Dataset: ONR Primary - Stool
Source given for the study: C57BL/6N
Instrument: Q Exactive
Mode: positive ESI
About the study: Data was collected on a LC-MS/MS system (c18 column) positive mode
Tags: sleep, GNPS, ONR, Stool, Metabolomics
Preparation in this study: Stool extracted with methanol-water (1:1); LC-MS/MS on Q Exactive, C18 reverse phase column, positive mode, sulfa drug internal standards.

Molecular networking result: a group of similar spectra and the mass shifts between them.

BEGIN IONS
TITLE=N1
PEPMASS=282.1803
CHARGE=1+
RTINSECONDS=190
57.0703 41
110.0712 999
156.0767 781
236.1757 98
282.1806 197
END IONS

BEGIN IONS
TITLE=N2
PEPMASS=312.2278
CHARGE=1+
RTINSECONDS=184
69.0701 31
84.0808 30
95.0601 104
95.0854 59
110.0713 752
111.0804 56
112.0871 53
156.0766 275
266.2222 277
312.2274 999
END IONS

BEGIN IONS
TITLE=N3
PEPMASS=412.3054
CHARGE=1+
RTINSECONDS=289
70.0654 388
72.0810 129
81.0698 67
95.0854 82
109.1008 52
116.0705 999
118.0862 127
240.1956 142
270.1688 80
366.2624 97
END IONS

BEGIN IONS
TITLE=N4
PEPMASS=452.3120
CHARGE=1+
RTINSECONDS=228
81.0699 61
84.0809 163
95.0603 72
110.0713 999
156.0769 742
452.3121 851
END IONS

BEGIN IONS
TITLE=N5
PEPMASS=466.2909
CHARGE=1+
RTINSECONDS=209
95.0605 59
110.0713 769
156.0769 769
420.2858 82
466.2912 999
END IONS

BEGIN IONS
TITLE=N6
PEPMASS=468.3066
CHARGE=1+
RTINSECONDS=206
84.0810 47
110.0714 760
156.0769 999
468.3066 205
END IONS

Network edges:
N1 to N6: +186.1263, +C10H18O3
N1 to N5: +184.1107, +C10H16O3
N1 to N4: +170.1317, +C10H18O2
N2 to N5: +154.0631, +C8H10O3
N3 to N4: +40.0066, +CN2

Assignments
N1: [M+H]+ of C14H23N3O3; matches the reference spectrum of CCCCCCCC(=O)NC(Cc1c[nH]cn1)C(=O)O. Alternative with the same formula: His-C8:0 (CCCCCCCC(=O)NC(Cc1ncc[nH]1)C(=O)O).
N6: Ion C24H42N3O6+, likely [M+H]+ of C24H41N3O6; structure open. Class: Carboxylic acids and derivatives.
N5: Ion formula probably C24H40N3O6+.
N4: Ion formula probably C24H42N3O5+. This ion alone may not settle the call.
N2: Level 3: related to the [M+H]+ ion of a known compound, CCCCCCCCCCC(=O)NC(Cc1c[nH]cn1)C(=O)O, with -C (-12.0000 Da). (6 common, 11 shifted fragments) So [M+H]+ of C16H29N3O3. The formula is firmer than the structure.
N3: Ion formula probably C23H42NO5+. Class: Carboxylic acids and derivatives.
